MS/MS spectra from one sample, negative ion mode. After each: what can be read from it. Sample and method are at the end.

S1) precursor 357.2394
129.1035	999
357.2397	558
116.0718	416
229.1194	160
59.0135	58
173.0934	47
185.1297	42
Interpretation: The ion is C18H33N2O5-. (p = 0.99).
Peak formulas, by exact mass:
- m/z 59.0135 C2H3O2-
- m/z 116.0718 C5H10NO2-
- m/z 129.1035 C6H13N2O-
- m/z 173.0934 C7H13N2O3- (C11H20O2 lost)
- m/z 185.1297 C9H17N2O2- (C9H16O3 lost)
- m/z 229.1194 C10H17N2O4- (C8H16O lost)
- m/z 357.2397 C18H33N2O5- precursor

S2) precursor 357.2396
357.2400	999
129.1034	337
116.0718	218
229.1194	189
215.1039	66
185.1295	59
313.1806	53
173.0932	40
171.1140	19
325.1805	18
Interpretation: The ion is C18H33N2O5-. (p = 0.99).
Peak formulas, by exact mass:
- m/z 116.0718 C5H10NO2-
- m/z 129.1034 C6H13N2O-
- m/z 171.1140 C8H15N2O2- (C10H18O3 lost)
- m/z 173.0932 C7H13N2O3- (C11H20O2 lost)
- m/z 185.1295 C9H17N2O2- (C9H16O3 lost)
- m/z 215.1039 C9H15N2O4- (C9H18O lost)
- m/z 229.1194 C10H17N2O4- (C8H16O lost)
- m/z 357.2400 C18H33N2O5- precursor

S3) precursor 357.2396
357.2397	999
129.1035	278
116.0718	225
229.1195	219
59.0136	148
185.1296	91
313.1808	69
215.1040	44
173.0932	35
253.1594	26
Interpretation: The ion is C18H33N2O5-. (p = 0.99).
Peak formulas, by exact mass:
- m/z 59.0136 C2H3O2-
- m/z 116.0718 C5H10NO2-
- m/z 129.1035 C6H13N2O-
- m/z 173.0932 C7H13N2O3- (C11H20O2 lost)
- m/z 185.1296 C9H17N2O2- (C9H16O3 lost)
- m/z 215.1040 C9H15N2O4- (C9H18O lost)
- m/z 229.1195 C10H17N2O4- (C8H16O lost)
- m/z 357.2397 C18H33N2O5- precursor

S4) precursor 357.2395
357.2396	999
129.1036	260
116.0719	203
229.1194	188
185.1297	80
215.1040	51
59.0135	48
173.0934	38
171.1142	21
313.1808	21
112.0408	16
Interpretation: The ion is C18H33N2O5-. (p = 0.99).
Peak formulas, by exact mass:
- m/z 59.0135 C2H3O2-
- m/z 112.0408 C5H6NO2-
- m/z 116.0719 C5H10NO2-
- m/z 129.1036 C6H13N2O-
- m/z 171.1142 C8H15N2O2- (C10H18O3 lost)
- m/z 173.0934 C7H13N2O3- (C11H20O2 lost)
- m/z 185.1297 C9H17N2O2- (C9H16O3 lost)
- m/z 215.1040 C9H15N2O4- (C9H18O lost)
- m/z 229.1194 C10H17N2O4- (C8H16O lost)
- m/z 357.2396 C18H33N2O5- precursor

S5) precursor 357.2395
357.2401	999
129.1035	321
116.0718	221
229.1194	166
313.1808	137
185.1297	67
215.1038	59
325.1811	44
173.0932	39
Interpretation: Likely formula C18H34N2O5 ([M-H]-, ion C18H33N2O5-). (p = 0.98).
Ranked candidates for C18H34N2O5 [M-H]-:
- CCCCCCCCC(O)CC(=O)NCC(=O)NC(C(=O)O)C(C)C (in silico) 0.15
- CCCCCCCC(O)CC(=O)NC(C)C(=O)NC(C(=O)O)C(C)C (in silico) 0.06
- not listed 0.79
Peak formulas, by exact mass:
- m/z 116.0718 C5H10NO2-
- m/z 129.1035 C6H13N2O-
- m/z 173.0932 C7H13N2O3- (C11H20O2 lost)
- m/z 185.1297 C9H17N2O2- (C9H16O3 lost)
- m/z 215.1038 C9H15N2O4- (C9H18O lost)
- m/z 229.1194 C10H17N2O4- (C8H16O lost)
- m/z 357.2401 C18H33N2O5- precursor

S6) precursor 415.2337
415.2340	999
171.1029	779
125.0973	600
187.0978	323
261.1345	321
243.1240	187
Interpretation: The ion is C21H35O8-. (p = 1.00).
Peak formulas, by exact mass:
- m/z 125.0973 C8H13O-
- m/z 171.1029 C9H15O3-
- m/z 187.0978 C9H15O4-
- m/z 243.1240 C12H19O5- (C9H16O3 lost)
- m/z 261.1345 C12H21O6- (C9H14O2 lost)
- m/z 415.2340 C21H35O8- precursor

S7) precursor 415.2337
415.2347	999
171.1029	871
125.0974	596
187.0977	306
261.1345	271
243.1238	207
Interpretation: The ion is C21H35O8-. (p = 1.00).
Peak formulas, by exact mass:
- m/z 125.0974 C8H13O-
- m/z 171.1029 C9H15O3-
- m/z 187.0977 C9H15O4-
- m/z 243.1238 C12H19O5- (C9H16O3 lost)
- m/z 261.1345 C12H21O6- (C9H14O2 lost)
- m/z 415.2347 C21H35O8- precursor

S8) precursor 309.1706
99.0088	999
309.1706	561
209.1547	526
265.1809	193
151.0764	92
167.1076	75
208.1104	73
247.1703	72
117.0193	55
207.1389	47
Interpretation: The ion is C17H25O5-. (p = 1.00).
Peak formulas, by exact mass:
- m/z 99.0088 C4H3O3-
- m/z 117.0193 C4H5O4- (C13H20O lost)
- m/z 151.0764 C9H11O2- (C8H14O3 lost)
- m/z 167.1076 C10H15O2- (C7H10O3 lost)
- m/z 207.1389 C13H19O2- (C4H6O3 lost)
- m/z 209.1547 C13H21O2- (C4H4O3 lost)
- m/z 247.1703 C16H23O2- (CH2O3 lost)
- m/z 265.1809 C16H25O3- (CO2 lost)
- m/z 309.1706 C17H25O5- precursor

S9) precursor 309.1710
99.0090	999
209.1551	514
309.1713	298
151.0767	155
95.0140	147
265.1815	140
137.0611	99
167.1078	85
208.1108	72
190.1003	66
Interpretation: The ion is C17H25O5-. (p = 1.00).
Peak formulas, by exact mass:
- m/z 95.0140 C5H3O2-
- m/z 99.0090 C4H3O3-
- m/z 137.0611 C8H9O2- (C9H16O3 lost)
- m/z 151.0767 C9H11O2- (C8H14O3 lost)
- m/z 167.1078 C10H15O2- (C7H10O3 lost)
- m/z 209.1551 C13H21O2- (C4H4O3 lost)
- m/z 265.1815 C16H25O3- (CO2 lost)
- m/z 309.1713 C17H25O5- precursor

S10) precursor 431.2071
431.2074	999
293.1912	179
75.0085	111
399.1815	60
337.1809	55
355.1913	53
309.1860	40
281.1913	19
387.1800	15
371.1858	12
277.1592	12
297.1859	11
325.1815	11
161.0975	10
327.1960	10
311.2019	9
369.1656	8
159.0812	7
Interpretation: The ion is C24H31O7-. (p = 1.00).
Peak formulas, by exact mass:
- m/z 75.0085 C2H3O3-
- m/z 159.0812 C11H11O-
- m/z 161.0975 C11H13O-
- m/z 277.1592 C20H21O- (C4H10O6 lost)
- m/z 281.1913 C20H25O- (C4H6O6 lost)
- m/z 293.1912 C21H25O- (C3H6O6 lost)
- m/z 297.1859 C20H25O2- (C4H6O5 lost)
- m/z 309.1860 C21H25O2- (C3H6O5 lost)
- m/z 311.2019 C21H27O2- (C3H4O5 lost)
- m/z 325.1815 C21H25O3- (C3H6O4 lost)
- m/z 327.1960 C21H27O3- (C3H4O4 lost)
- m/z 337.1809 C22H25O3- (C2H6O4 lost)
- m/z 355.1913 C22H27O4- (C2H4O3 lost)
- m/z 371.1858 C22H27O5- (C2H4O2 lost)
- m/z 399.1815 C23H27O6- (CH4O lost)
- m/z 431.2074 C24H31O7- precursor

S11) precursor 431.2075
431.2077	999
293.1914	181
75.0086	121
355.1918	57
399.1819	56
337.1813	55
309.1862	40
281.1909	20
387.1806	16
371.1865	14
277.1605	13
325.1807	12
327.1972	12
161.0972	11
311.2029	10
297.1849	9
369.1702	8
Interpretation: The ion is C24H31O7-. (p = 1.00).
Peak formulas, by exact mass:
- m/z 75.0086 C2H3O3-
- m/z 161.0972 C11H13O-
- m/z 277.1605 C20H21O- (C4H10O6 lost)
- m/z 281.1909 C20H25O- (C4H6O6 lost)
- m/z 293.1914 C21H25O- (C3H6O6 lost)
- m/z 309.1862 C21H25O2- (C3H6O5 lost)
- m/z 311.2029 C21H27O2- (C3H4O5 lost)
- m/z 325.1807 C21H25O3- (C3H6O4 lost)
- m/z 327.1972 C21H27O3- (C3H4O4 lost)
- m/z 337.1813 C22H25O3- (C2H6O4 lost)
- m/z 355.1918 C22H27O4- (C2H4O3 lost)
- m/z 369.1702 C22H25O5- (C2H6O2 lost)
- m/z 371.1865 C22H27O5- (C2H4O2 lost)
- m/z 387.1806 C22H27O6- (C2H4O lost)
- m/z 399.1819 C23H27O6- (CH4O lost)
- m/z 431.2077 C24H31O7- precursor

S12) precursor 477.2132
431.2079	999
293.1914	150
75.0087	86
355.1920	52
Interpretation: The ion is C25H33O9-. (p = 0.99).
Peak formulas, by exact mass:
- m/z 75.0087 C2H3O3-
- m/z 293.1914 C21H25O- (C4H8O8 lost)
- m/z 355.1920 C22H27O4- (C3H6O5 lost)
- m/z 431.2079 C24H31O7- (CH2O2 lost)

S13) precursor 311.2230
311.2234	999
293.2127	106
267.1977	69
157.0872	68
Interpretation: Likely formula C18H32O4 ([M-H]-, ion C18H31O4-). (p = 0.98).
Peak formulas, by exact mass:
- m/z 157.0872 C8H13O3- (C10H18O lost)
- m/z 267.1977 C16H27O3- (C2H4O lost)
- m/z 293.2127 C18H29O3- (H2O lost)
- m/z 311.2234 C18H31O4- precursor

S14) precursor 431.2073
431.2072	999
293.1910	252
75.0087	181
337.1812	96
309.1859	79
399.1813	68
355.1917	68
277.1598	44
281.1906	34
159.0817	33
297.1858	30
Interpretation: The ion is C24H31O7-. (p = 1.00).
Peak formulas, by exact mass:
- m/z 75.0087 C2H3O3-
- m/z 159.0817 C11H11O-
- m/z 277.1598 C20H21O- (C4H10O6 lost)
- m/z 281.1906 C20H25O- (C4H6O6 lost)
- m/z 293.1910 C21H25O- (C3H6O6 lost)
- m/z 297.1858 C20H25O2- (C4H6O5 lost)
- m/z 309.1859 C21H25O2- (C3H6O5 lost)
- m/z 337.1812 C22H25O3- (C2H6O4 lost)
- m/z 355.1917 C22H27O4- (C2H4O3 lost)
- m/z 399.1813 C23H27O6- (CH4O lost)
- m/z 431.2072 C24H31O7- precursor

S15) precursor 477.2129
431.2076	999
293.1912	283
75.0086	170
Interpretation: The ion is C25H33O9-. (p = 0.99).
Peak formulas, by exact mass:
- m/z 75.0086 C2H3O3-
- m/z 293.1912 C21H25O- (C4H8O8 lost)
- m/z 431.2076 C24H31O7- (CH2O2 lost)

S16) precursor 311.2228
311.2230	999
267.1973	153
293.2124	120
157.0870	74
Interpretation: Likely formula C18H32O4 ([M-H]-, ion C18H31O4-). (p = 0.98).
Peak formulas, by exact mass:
- m/z 157.0870 C8H13O3- (C10H18O lost)
- m/z 267.1973 C16H27O3- (C2H4O lost)
- m/z 293.2124 C18H29O3- (H2O lost)
- m/z 311.2230 C18H31O4- precursor

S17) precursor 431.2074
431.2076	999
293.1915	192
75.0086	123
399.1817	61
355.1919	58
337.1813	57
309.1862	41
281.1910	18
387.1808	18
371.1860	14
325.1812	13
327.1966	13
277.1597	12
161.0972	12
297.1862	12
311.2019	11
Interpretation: The ion is C24H31O7-. (p = 1.00).
Peak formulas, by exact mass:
- m/z 75.0086 C2H3O3-
- m/z 161.0972 C11H13O-
- m/z 277.1597 C20H21O- (C4H10O6 lost)
- m/z 281.1910 C20H25O- (C4H6O6 lost)
- m/z 293.1915 C21H25O- (C3H6O6 lost)
- m/z 297.1862 C20H25O2- (C4H6O5 lost)
- m/z 309.1862 C21H25O2- (C3H6O5 lost)
- m/z 311.2019 C21H27O2- (C3H4O5 lost)
- m/z 325.1812 C21H25O3- (C3H6O4 lost)
- m/z 327.1966 C21H27O3- (C3H4O4 lost)
- m/z 337.1813 C22H25O3- (C2H6O4 lost)
- m/z 355.1919 C22H27O4- (C2H4O3 lost)
- m/z 371.1860 C22H27O5- (C2H4O2 lost)
- m/z 387.1808 C22H27O6- (C2H4O lost)
- m/z 399.1817 C23H27O6- (CH4O lost)
- m/z 431.2076 C24H31O7- precursor

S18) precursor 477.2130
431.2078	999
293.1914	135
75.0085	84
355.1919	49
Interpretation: The ion is C25H33O9-. (p = 0.99).
Peak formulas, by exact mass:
- m/z 75.0085 C2H3O3-
- m/z 293.1914 C21H25O- (C4H8O8 lost)
- m/z 355.1919 C22H27O4- (C3H6O5 lost)
- m/z 431.2078 C24H31O7- (CH2O2 lost)

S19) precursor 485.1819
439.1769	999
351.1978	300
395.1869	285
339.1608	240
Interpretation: The ion is C26H29O9-. (p = 1.00).
Peak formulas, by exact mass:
- m/z 339.1608 C21H23O4- (C5H6O5 lost)
- m/z 351.1978 C23H27O3- (C3H2O6 lost)
- m/z 395.1869 C24H27O5- (C2H2O4 lost)
- m/z 439.1769 C25H27O7- (CH2O2 lost)

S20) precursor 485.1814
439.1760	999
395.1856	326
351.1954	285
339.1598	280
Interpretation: The ion is C26H29O9-. (p = 1.00).
Peak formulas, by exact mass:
- m/z 339.1598 C21H23O4- (C5H6O5 lost)
- m/z 395.1856 C24H27O5- (C2H2O4 lost)
- m/z 439.1760 C25H27O7- (CH2O2 lost)

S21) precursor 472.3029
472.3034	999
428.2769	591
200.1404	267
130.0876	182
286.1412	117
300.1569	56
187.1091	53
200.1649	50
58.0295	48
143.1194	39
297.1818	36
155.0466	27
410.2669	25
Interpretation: Likely formula C23H43N3O7 ([M-H]-, ion C23H42N3O7-). (p = 0.98).
Peak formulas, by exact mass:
- m/z 58.0295 C2H4NO-
- m/z 130.0876 C6H12NO2-
- m/z 143.1194 C7H15N2O-
- m/z 155.0466 C6H7N2O3-
- m/z 187.1091 C8H15N2O3-
- m/z 200.1404 C9H18N3O2-
- m/z 200.1649 C11H22NO2-
- m/z 286.1412 C12H20N3O5- (C11H22O2 lost)
- m/z 297.1818 C15H25N2O4- (C8H17NO3 lost)
- m/z 300.1569 C13H22N3O5- (C10H20O2 lost)
- m/z 410.2669 C21H36N3O5- (C2H6O2 lost)
- m/z 428.2769 C21H38N3O6- (C2H4O lost)
- m/z 472.3034 C23H42N3O7- precursor

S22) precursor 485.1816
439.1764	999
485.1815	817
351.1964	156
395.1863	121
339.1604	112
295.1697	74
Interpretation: The ion is C26H29O9-. (p = 1.00).
Peak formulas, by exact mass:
- m/z 295.1697 C20H23O2- (C6H6O7 lost)
- m/z 339.1604 C21H23O4- (C5H6O5 lost)
- m/z 351.1964 C23H27O3- (C3H2O6 lost)
- m/z 395.1863 C24H27O5- (C2H2O4 lost)
- m/z 439.1764 C25H27O7- (CH2O2 lost)
- m/z 485.1815 C26H29O9- precursor

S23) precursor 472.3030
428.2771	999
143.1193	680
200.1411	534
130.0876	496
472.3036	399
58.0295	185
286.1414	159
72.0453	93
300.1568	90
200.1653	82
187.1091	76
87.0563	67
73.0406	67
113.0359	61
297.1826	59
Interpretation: Likely formula C23H43N3O7 ([M-H]-, ion C23H42N3O7-). (p = 0.98).
Peak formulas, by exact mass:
- m/z 58.0295 C2H4NO-
- m/z 72.0453 C3H6NO-
- m/z 73.0406 C2H5N2O-
- m/z 87.0563 C3H7N2O-
- m/z 113.0359 C4H5N2O2-
- m/z 130.0876 C6H12NO2-
- m/z 143.1193 C7H15N2O-
- m/z 187.1091 C8H15N2O3-
- m/z 200.1411 C9H18N3O2-
- m/z 200.1653 C11H22NO2-
- m/z 286.1414 C12H20N3O5- (C11H22O2 lost)
- m/z 297.1826 C15H25N2O4- (C8H17NO3 lost)
- m/z 300.1568 C13H22N3O5- (C10H20O2 lost)
- m/z 428.2771 C21H38N3O6- (C2H4O lost)
- m/z 472.3036 C23H42N3O7- precursor

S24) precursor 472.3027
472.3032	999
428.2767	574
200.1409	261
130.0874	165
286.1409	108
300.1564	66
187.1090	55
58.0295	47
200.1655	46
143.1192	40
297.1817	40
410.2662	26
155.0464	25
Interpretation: Likely formula C23H43N3O7 ([M-H]-, ion C23H42N3O7-). (p = 0.98).
Peak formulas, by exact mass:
- m/z 58.0295 C2H4NO-
- m/z 130.0874 C6H12NO2-
- m/z 143.1192 C7H15N2O-
- m/z 155.0464 C6H7N2O3-
- m/z 187.1090 C8H15N2O3-
- m/z 200.1409 C9H18N3O2-
- m/z 200.1655 C11H22NO2-
- m/z 286.1409 C12H20N3O5- (C11H22O2 lost)
- m/z 297.1817 C15H25N2O4- (C8H17NO3 lost)
- m/z 300.1564 C13H22N3O5- (C10H20O2 lost)
- m/z 410.2662 C21H36N3O5- (C2H6O2 lost)
- m/z 428.2767 C21H38N3O6- (C2H4O lost)
- m/z 472.3032 C23H42N3O7- precursor

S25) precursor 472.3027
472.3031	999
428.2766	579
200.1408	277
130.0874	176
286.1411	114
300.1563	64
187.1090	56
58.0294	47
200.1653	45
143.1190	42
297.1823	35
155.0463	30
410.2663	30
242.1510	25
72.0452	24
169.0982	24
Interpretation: Likely formula C23H43N3O7 ([M-H]-, ion C23H42N3O7-). Likely class: Polypeptides. (p = 0.98).
Peak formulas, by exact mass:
- m/z 58.0294 C2H4NO-
- m/z 72.0452 C3H6NO-
- m/z 130.0874 C6H12NO2-
- m/z 143.1190 C7H15N2O-
- m/z 155.0463 C6H7N2O3-
- m/z 169.0982 C8H13N2O2-
- m/z 187.1090 C8H15N2O3-
- m/z 200.1408 C9H18N3O2-
- m/z 200.1653 C11H22NO2-
- m/z 242.1510 C11H20N3O3-
- m/z 286.1411 C12H20N3O5- (C11H22O2 lost)
- m/z 297.1823 C15H25N2O4- (C8H17NO3 lost)
- m/z 300.1563 C13H22N3O5- (C10H20O2 lost)
- m/z 410.2663 C21H36N3O5- (C2H6O2 lost)
- m/z 428.2766 C21H38N3O6- (C2H4O lost)
- m/z 472.3031 C23H42N3O7- precursor

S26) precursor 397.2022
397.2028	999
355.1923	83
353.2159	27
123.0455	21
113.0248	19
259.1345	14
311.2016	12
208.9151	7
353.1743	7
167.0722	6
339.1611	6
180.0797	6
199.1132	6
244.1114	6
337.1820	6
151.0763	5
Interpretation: Likely formula C24H30O5 ([M-H]-, ion C24H29O5-). (p = 0.98).
Peak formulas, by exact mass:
- m/z 113.0248 C5H5O3-
- m/z 123.0455 C7H7O2-
- m/z 151.0763 C9H11O2-
- m/z 167.0722 C9H11O3-
- m/z 199.1132 C14H15O- (C10H14O4 lost)
- m/z 259.1345 C16H19O3- (C8H10O2 lost)
- m/z 311.2016 C21H27O2- (C3H2O3 lost)
- m/z 337.1820 C22H25O3- (C2H4O2 lost)
- m/z 339.1611 C21H23O4- (C3H6O lost)
- m/z 355.1923 C22H27O4- (C2H2O lost)
- m/z 397.2028 C24H29O5- precursor

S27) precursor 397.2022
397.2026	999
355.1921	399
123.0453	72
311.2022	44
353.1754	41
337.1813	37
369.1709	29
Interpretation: The ion is C24H29O5-. (p = 1.00).
Peak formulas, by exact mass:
- m/z 123.0453 C7H7O2-
- m/z 311.2022 C21H27O2- (C3H2O3 lost)
- m/z 337.1813 C22H25O3- (C2H4O2 lost)
- m/z 353.1754 C22H25O4- (C2H4O lost)
- m/z 355.1921 C22H27O4- (C2H2O lost)
- m/z 369.1709 C22H25O5- (C2H4 lost)
- m/z 397.2026 C24H29O5- precursor

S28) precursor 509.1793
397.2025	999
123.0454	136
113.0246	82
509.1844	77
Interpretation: Likely formula C25H30O7 ([M-H+HCOONa]-, ion C26H30NaO9-). Another ion of the same compound would help confirm this. (p = 0.91).
Peak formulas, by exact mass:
- m/z 113.0246 C5H5O3-
- m/z 123.0454 C7H7O2-
- m/z 397.2025 C24H29O5- (C2HNaO4 lost)
- m/z 509.1844 C26H30NaO9- precursor

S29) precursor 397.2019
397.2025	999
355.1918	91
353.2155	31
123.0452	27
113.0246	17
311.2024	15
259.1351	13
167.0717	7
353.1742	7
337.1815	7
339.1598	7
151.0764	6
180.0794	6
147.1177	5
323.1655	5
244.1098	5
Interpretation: Likely formula C24H30O5 ([M-H]-, ion C24H29O5-). (p = 0.98).
Peak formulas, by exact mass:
- m/z 113.0246 C5H5O3-
- m/z 123.0452 C7H7O2-
- m/z 147.1177 C11H15-
- m/z 151.0764 C9H11O2-
- m/z 167.0717 C9H11O3-
- m/z 259.1351 C16H19O3- (C8H10O2 lost)
- m/z 311.2024 C21H27O2- (C3H2O3 lost)
- m/z 323.1655 C21H23O3- (C3H6O2 lost)
- m/z 337.1815 C22H25O3- (C2H4O2 lost)
- m/z 339.1598 C21H23O4- (C3H6O lost)
- m/z 355.1918 C22H27O4- (C2H2O lost)
- m/z 397.2025 C24H29O5- precursor
